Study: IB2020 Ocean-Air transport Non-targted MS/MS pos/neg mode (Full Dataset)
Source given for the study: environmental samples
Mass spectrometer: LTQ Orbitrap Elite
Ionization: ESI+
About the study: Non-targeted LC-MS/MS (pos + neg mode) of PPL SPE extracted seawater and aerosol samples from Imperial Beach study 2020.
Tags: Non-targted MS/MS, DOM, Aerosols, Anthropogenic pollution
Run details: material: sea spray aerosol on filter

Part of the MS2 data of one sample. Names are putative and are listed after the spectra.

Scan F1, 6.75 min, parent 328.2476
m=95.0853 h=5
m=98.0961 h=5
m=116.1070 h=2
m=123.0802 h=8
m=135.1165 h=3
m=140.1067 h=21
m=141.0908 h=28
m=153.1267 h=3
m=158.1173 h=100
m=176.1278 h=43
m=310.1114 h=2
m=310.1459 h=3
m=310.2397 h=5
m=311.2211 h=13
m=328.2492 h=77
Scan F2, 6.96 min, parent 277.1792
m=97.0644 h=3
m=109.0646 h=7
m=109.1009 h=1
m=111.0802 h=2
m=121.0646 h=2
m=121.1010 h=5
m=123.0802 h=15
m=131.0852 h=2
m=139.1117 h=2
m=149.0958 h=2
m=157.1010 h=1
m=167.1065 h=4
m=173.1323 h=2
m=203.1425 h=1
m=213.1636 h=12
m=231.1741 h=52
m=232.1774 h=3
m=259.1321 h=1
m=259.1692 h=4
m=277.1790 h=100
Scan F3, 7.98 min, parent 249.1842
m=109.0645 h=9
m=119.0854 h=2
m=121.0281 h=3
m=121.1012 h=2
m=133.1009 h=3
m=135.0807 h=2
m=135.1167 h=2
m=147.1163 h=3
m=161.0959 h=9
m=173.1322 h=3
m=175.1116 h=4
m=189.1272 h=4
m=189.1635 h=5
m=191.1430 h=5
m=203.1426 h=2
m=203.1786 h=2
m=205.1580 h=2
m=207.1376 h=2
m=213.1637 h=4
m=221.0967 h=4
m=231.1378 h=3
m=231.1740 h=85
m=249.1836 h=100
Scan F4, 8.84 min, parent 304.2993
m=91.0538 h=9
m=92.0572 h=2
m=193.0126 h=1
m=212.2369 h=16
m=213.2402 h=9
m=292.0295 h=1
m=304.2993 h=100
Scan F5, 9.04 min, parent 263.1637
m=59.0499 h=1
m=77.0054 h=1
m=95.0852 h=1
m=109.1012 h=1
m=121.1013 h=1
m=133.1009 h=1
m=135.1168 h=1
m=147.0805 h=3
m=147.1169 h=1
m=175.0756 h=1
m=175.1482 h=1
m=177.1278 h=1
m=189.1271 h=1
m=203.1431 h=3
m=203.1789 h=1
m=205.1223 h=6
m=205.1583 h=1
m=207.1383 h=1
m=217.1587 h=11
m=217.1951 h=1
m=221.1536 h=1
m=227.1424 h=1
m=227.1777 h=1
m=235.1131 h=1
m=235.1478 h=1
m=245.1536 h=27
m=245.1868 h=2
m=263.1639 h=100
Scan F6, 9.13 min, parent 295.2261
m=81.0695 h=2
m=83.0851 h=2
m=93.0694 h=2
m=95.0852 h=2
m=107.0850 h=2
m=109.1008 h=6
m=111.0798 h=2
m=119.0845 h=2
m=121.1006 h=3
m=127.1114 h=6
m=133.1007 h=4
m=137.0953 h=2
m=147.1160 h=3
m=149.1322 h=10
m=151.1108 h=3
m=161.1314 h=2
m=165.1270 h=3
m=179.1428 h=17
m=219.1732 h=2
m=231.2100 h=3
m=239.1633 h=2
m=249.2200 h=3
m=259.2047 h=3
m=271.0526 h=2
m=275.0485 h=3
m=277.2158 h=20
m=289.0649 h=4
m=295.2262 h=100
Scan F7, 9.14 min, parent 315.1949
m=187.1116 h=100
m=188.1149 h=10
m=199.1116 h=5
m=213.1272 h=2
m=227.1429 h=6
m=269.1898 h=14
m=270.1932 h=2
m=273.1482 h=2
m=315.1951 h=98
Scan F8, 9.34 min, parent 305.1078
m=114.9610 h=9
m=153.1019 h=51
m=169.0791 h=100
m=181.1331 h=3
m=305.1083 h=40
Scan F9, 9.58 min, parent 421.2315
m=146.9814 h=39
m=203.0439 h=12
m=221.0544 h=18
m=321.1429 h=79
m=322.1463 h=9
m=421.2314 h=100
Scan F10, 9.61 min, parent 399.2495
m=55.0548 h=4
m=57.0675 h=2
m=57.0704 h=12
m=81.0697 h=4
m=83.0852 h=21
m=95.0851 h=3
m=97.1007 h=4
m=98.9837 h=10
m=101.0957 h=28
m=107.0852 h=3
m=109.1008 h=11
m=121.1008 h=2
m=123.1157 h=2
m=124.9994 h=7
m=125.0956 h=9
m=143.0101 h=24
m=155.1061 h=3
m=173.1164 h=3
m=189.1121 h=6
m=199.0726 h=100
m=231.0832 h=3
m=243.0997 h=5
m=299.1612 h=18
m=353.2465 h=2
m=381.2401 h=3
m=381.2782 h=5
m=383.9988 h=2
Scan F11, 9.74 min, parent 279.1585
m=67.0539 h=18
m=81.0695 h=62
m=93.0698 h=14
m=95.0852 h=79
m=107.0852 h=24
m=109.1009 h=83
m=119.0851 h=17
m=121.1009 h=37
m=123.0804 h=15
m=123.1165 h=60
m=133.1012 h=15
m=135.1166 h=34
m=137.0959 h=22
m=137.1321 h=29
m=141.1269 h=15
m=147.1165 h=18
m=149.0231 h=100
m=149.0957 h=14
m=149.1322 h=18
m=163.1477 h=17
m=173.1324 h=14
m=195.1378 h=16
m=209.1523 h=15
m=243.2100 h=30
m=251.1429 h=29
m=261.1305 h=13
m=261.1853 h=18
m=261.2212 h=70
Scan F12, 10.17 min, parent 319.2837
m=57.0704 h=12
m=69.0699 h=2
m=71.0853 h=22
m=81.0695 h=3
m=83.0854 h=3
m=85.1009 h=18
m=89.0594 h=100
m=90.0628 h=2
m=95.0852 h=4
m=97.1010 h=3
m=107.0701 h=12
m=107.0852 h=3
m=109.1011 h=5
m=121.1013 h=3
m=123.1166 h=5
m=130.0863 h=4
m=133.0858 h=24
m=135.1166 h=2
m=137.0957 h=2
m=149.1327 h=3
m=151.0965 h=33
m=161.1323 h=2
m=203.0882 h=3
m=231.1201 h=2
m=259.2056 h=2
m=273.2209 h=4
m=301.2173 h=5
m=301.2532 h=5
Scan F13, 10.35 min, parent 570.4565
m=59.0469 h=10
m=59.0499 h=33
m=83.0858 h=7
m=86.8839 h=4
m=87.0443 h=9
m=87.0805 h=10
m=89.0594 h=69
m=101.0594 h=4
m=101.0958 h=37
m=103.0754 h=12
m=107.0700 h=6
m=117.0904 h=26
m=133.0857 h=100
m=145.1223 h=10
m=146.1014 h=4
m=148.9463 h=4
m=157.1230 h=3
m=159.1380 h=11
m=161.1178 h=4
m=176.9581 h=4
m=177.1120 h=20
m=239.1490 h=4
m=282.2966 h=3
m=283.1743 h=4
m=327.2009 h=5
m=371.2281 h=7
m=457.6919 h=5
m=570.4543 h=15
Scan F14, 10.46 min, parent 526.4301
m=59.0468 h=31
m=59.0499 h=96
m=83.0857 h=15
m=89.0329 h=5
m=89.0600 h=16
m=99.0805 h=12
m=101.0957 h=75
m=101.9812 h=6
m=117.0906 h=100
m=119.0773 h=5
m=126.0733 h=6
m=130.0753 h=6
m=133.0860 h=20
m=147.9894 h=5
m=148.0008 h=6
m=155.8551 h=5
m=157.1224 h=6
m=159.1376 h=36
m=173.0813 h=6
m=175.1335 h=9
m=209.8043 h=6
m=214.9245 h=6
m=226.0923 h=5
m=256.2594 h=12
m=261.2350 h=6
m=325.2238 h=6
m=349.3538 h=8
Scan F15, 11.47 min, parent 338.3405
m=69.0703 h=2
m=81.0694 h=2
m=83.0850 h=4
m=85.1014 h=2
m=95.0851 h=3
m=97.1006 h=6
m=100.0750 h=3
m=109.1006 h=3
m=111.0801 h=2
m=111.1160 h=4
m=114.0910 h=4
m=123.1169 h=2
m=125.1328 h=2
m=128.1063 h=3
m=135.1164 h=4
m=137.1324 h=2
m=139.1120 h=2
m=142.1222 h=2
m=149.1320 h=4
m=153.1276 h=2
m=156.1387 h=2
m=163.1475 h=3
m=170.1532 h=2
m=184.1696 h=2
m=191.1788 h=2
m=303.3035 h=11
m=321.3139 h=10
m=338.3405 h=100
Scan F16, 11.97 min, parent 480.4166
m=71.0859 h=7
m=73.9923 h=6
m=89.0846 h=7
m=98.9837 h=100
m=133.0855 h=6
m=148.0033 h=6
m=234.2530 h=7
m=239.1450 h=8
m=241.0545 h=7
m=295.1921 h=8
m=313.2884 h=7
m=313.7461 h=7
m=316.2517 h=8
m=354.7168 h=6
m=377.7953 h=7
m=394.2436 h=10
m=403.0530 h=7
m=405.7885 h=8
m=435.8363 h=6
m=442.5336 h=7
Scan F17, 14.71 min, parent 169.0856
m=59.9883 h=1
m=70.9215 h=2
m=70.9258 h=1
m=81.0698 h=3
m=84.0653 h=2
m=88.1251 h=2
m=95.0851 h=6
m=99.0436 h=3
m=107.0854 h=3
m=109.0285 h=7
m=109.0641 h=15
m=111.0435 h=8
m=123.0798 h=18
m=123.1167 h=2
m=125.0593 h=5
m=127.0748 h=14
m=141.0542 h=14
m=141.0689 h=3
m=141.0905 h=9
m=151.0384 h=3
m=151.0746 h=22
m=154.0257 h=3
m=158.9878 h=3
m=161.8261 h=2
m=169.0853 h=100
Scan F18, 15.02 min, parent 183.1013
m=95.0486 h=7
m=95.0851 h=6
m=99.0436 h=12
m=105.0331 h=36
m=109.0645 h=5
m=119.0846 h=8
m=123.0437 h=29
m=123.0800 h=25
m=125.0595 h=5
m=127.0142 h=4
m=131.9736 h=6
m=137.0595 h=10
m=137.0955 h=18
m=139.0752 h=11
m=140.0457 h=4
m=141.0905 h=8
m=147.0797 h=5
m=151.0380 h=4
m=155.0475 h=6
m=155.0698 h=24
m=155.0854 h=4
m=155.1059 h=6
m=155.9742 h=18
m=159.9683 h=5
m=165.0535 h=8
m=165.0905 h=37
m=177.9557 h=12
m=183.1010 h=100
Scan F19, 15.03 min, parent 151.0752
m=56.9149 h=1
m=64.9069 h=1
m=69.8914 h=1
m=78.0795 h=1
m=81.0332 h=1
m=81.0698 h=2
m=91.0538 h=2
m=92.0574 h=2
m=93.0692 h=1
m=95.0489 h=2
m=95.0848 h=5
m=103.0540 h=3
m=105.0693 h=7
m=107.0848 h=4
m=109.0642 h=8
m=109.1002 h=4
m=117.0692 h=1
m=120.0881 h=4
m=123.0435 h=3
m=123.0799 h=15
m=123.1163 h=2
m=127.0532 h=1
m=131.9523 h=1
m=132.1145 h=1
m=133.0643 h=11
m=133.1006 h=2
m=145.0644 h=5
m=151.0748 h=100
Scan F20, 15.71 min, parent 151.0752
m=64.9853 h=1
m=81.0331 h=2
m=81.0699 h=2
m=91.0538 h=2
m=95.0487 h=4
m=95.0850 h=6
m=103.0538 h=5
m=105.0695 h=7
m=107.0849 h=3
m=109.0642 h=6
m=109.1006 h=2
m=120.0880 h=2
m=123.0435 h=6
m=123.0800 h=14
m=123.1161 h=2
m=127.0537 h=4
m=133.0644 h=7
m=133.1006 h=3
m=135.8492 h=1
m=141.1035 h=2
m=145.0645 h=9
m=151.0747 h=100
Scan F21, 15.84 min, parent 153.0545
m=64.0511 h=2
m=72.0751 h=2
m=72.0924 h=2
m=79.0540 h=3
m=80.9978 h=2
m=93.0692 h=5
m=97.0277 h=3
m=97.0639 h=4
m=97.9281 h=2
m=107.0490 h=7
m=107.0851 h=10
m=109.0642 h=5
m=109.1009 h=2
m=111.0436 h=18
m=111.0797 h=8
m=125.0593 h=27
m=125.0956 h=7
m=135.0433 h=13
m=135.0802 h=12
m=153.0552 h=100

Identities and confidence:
F1 (328.2476): C18H33NO4, [M+H]+: CC(C)CC1NC(=O)CCCCCCCC(C)OC(=O)CC1O or an isomer (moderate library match).
Fragment ions: 328.2492: precursor; 176.1278: C8H18NO3+; 158.1173: C8H16NO2+; 140.1067: C8H14NO+; 135.1165: C10H15+; 123.0802: C8H11O+; 116.1070: C6H14NO+
F2 (277.1792): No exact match. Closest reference: Steviol, C=C1CC23CCC4C(C)(C(=O)O)CCCC4(C)C2CCC1(O)C3 ([M+H]+ 319.2268), shifted by -42.0470 (-C3H6). (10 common, 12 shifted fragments) That gives C17H24O3 ([M+H]+). The formula is firmer than the structure.
Fragment ions: 277.1790: precursor; 259.1692: C17H23O2+; 231.1741: C16H23O+; 213.1636: C16H21+; 203.1425: C14H19O+; 173.1323: C13H17+; 157.1010: C12H13+; 149.0958: C10H13O+; 139.1117: C9H15O+; 131.0852: C10H11+; 123.0802: C8H11O+; 121.1010: C9H13+; 121.0646: C8H9O+; 111.0802: C7H11O+; 109.1009: C8H13+; 97.0644: C6H9O+
F3 (249.1842): C16H25O2+; most likely C16H24O2 as [M+H]+. No structure assigned. Estimated probability 0.84.
Fragment ions: 249.1836: precursor; 231.1740: C16H23O+; 213.1637: C16H21+; 191.1430: C13H19O+; 189.1635: C14H21+; 189.1272: C13H17O+; 175.1116: C12H15O+; 161.0959: C11H13O+; 109.0645: C7H9O+
Candidates for C16H24O2 [M+H]+, with the chance of each: CC1=C2CC3CC(CO)C(C)C2(CC1=O)C3(C)C (0.08); CCC12CCC3=C(C)C(=O)CCC3C1CCC2O (0.03); C=C1CC2(C)CC3C(C(C)(C)O)CC(C)(C2=O)C13 (0.03); none of these (0.86)
F4 (304.2993): Benzododecinium, CCCCCCCCCCCC[N+](C)(C)Cc1ccccc1 or a close isomer (C21H38N, [M]+). Estimated probability 0.96.
Fragment ions: 304.2993: precursor; 212.2369: C14H30N+; 91.0538: C7H7+
Candidates for C21H38N [M]+, with the chance of each: Benzododecinium, CCCCCCCCCCCC[N+](C)(C)Cc1ccccc1 (0.96); none of these (0.04)
F5 (263.1637): C16H23O3+; most likely C16H22O3 as [M+H]+. No structure assigned.
Fragment ions: 263.1639: precursor; 245.1536: C16H21O2+; 217.1587: C15H21O+; 205.1223: C13H17O2+; 203.1431: C14H19O+; 189.1271: C13H17O+; 147.0805: C10H11O+
F6 (295.2261): C18H31O3+; most likely C18H30O3 as [M+H]+. No structure assigned. Estimated probability 0.99.
Fragment ions: 295.2262: precursor; 277.2158: C18H29O2+; 259.2047: C18H27O+; 249.2200: C17H29O+; 239.1633: C14H23O3+; 231.2100: C17H27+; 219.1732: C15H23O+; 179.1428: C12H19O+; 165.1270: C11H17O+; 161.1314: C12H17+; 151.1108: C10H15O+; 149.1322: C11H17+; 147.1160: C11H15+; 137.0953: C9H13O+; 133.1007: C10H13+; 127.1114: C8H15O+; 121.1006: C9H13+; 119.0845: C9H11+; 111.0798: C7H11O+; 109.1008: C8H13+; 107.0850: C8H11+; 95.0852: C7H11+; 93.0694: C7H9+; 83.0851: C6H11+; 81.0695: C6H9+
F7 (315.1949): Neutral formula C20H26O3 ([M+H]+); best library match 1,4a-dimethyl-9-oxo-7-propan-2-yl-3,4,10,10a-tetrahydro-2H-phenanthrene-1-carboxylic acid, SMILES CC(C)c1ccc2c(c1)C(=O)CC1C(C)(C(=O)O)CCCC21C.
Fragment ions: 315.1951: precursor; 273.1482: C17H21O3+; 269.1898: C19H25O+; 227.1429: C16H19O+; 213.1272: C15H17O+; 199.1116: C14H15O+; 187.1116: C13H15O+
F8 (305.1078): diazinon, CCOP(=S)(OCC)Oc1cc(C)nc(C(C)C)n1; C12H21N2O3PS, [M+H]+. No standard was run. Class: Carboxylic acids and derivatives.
Fragment ions: 305.1083: precursor; 169.0791: C8H13N2S+; 114.9610: H4O3PS+
Candidates for C12H21N2O3PS [M+H]+, with the chance of each: diazinon, CCOP(=S)(OCC)Oc1cc(C)nc(C(C)C)n1 (0.93); none of these (0.07)
F9 (421.2315): C18H39NaO7P+; most likely C18H39O7P as [M+Na]+. No structure assigned. Estimated probability 1.00.
Fragment ions: 421.2314: precursor; 321.1429: C12H27NaO6P+; 221.0544: C6H15NaO5P+; 203.0439: C6H13NaO4P+; 146.9814: C2H5NaO4P+
Candidates for C18H39O7P [M+Na]+, with the chance of each: Tri(butoxyethyl)phosphate, CCCCOCCOP(=O)(OCCOCCCC)OCCOCCCC (0.17); none of these (0.83)
F10 (399.2495): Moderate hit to Tri(butoxyethyl)phosphate, CCCCOCCOP(=O)(OCCOCCCC)OCCOCCCC; C18H39O7P as [M+H]+. The formula is firmer than the structure.
Fragment ions: 299.1612: C12H28O6P+; 199.0726: C6H16O5P+; 143.0101: C2H8O5P+; 124.9994: C2H6O4P+; 101.0957: C6H13O+; 98.9837: H4O4P+; 83.0852: C6H11+; 57.0704: C4H9+
F11 (279.1585): C16H23O4+; most likely C16H22O4 as [M+H]+. No structure assigned.
Fragment ions: 209.1523: C13H21O2+; 195.1378: C12H19O2+; 173.1324: C13H17+; 163.1477: C12H19+; 149.1322: C11H17+; 149.0957: C10H13O+; 149.0231: C8H5O3+; 147.1165: C11H15+; 141.1269: C9H17O+; 137.1321: C10H17+; 137.0959: C9H13O+; 135.1166: C10H15+; 133.1012: C10H13+; 123.1165: C9H15+; 123.0804: C8H11O+; 121.1009: C9H13+; 119.0851: C9H11+; 109.1009: C8H13+; 107.0852: C8H11+; 95.0852: C7H11+; 93.0698: C7H9+; 81.0695: C6H9+; 67.0539: C5H7+
F12 (319.2837): Level 3: C18H38O4 | [M+H]+ | Triethylene Glycol Monododecyl Ether or isomer | CCCCCCCCCCCCOCCOCCOCCO The spectrum does not place double bonds or branches.
Fragment ions: 151.0965: C6H15O4+; 107.0701: C4H11O3+; 97.1010: C7H13+; 85.1009: C6H13+; 71.0853: C5H11+; 57.0704: C4H9+
F13 (570.4565): C29H64NO9+; most likely C29H60O9 as [M+NH4]+. No structure assigned. Estimated probability 0.93.
Fragment ions: 570.4543: precursor; 327.2009: C14H31O8+; 283.1743: C12H27O7+; 177.1120: C8H17O4+; 159.1380: C9H19O2+; 145.1223: C8H17O2+; 133.0857: C6H13O3+; 117.0904: C6H13O2+; 107.0700: C4H11O3+; 103.0754: C5H11O2+; 101.0958: C6H13O+; 89.0594: C4H9O2+; 87.0805: C5H11O+; 87.0443: C4H7O2+; 83.0858: C6H11+; 59.0499: C3H7O+
F14 (526.4301): C27H60NO8+; most likely C27H56O8 as [M+NH4]+. No structure assigned. Class: Organooxygen compounds. Estimated probability 0.92.
Fragment ions: 226.0923: C7H16NO7+; 159.1376: C9H19O2+; 157.1224: C9H17O2+; 117.0906: C6H13O2+; 101.0957: C6H13O+; 99.0805: C6H11O+; 83.0857: C6H11+; 59.0499: C3H7O+
F15 (338.3405): FA 22:1 amide, C22H43NO, [M+H]+ (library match).
Fragment ions: 338.3405: precursor; 321.3139: C22H41O+; 303.3035: C22H39+; 184.1696: C11H22NO+; 170.1532: C10H20NO+; 163.1475: C12H19+; 156.1387: C9H18NO+; 153.1276: C10H17O+; 149.1320: C11H17+; 142.1222: C8H16NO+; 139.1120: C9H15O+; 137.1324: C10H17+; 135.1164: C10H15+; 128.1063: C7H14NO+; 125.1328: C9H17+; 123.1169: C9H15+; 114.0910: C6H12NO+; 111.1160: C8H15+; 111.0801: C7H11O+; 109.1006: C8H13+; 100.0750: C5H10NO+; 97.1006: C7H13+; 95.0851: C7H11+; 85.1014: C6H13+; 83.0850: C6H11+; 81.0694: C6H9+
F16 (480.4166): Unassigned.
F17 (169.0856): C9H13O3+; most likely C9H12O3 as [M+H]+. No structure assigned.
Fragment ions: 169.0853: precursor; 151.0746: C9H11O2+; 141.0905: C8H13O2+; 141.0542: C7H9O3+; 127.0748: C7H11O2+; 125.0593: C7H9O2+; 123.0798: C8H11O+; 111.0435: C6H7O2+; 109.0641: C7H9O+; 109.0285: C6H5O2+; 107.0854: C8H11+; 99.0436: C5H7O2+; 95.0851: C7H11+; 81.0698: C6H9+
Candidates for C9H12O3 [M+H]+, with the chance of each: 3-methyl-2-(3-oxobutyl)-2H-furan-5-one, CC(=O)CCC1OC(=O)C=C1C (0.11); 3,5-dimethyl-5-(2-oxopropyl)furan-2-one, CC(=O)CC1(C)C=C(C)C(=O)O1 (0.04); 8-oxaspiro[4.5]decane-7,9-dione, O=C1CC2(CCCC2)CC(=O)O1 (0.03); none of these (0.82)
F18 (183.1013): C10H15O3+; most likely C10H14O3 as [M+H]+. No structure assigned.
Fragment ions: 183.1010: precursor; 165.0905: C10H13O2+; 155.1059: C9H15O2+; 155.0698: C8H11O3+; 147.0797: C10H11O+; 141.0905: C8H13O2+; 140.0457: C7H8O3+•; 139.0752: C8H11O2+; 137.0955: C9H13O+; 137.0595: C8H9O2+; 125.0595: C7H9O2+; 123.0800: C8H11O+; 123.0437: C7H7O2+; 119.0846: C9H11+; 109.0645: C7H9O+; 105.0331: C7H5O+; 99.0436: C5H7O2+; 95.0851: C7H11+; 95.0486: C6H7O+
F19 (151.0752): Ion formula C9H11O2+; adduct and structure open.
Fragment ions: 151.0748: precursor; 133.0643: C9H9O+; 123.0799: C8H11O+; 123.0435: C7H7O2+; 109.0642: C7H9O+; 107.0848: C8H11+; 105.0693: C8H9+; 103.0540: C8H7+; 95.0848: C7H11+; 95.0489: C6H7O+; 93.0692: C7H9+; 91.0538: C7H7+; 81.0698: C6H9+; 81.0332: C5H5O+
F20 (151.0752): Ion formula C9H11O2+; adduct and structure open. May be an in-source fragment.
Fragment ions: 151.0747: precursor; 133.0644: C9H9O+; 123.0800: C8H11O+; 123.0435: C7H7O2+; 109.0642: C7H9O+; 107.0849: C8H11+; 105.0695: C8H9+; 103.0538: C8H7+; 95.0850: C7H11+; 95.0487: C6H7O+; 91.0538: C7H7+; 81.0699: C6H9+; 81.0331: C5H5O+
F21 (153.0545): Ion formula C8H9O3+; adduct and structure open.
Fragment ions: 153.0552: precursor; 135.0433: C8H7O2+; 125.0593: C7H9O2+; 111.0436: C6H7O2+; 109.0642: C7H9O+; 107.0490: C7H7O+; 97.0639: C6H9O+; 97.0277: C5H5O2+; 80.9978: C4HO2+; 79.0540: C6H7+
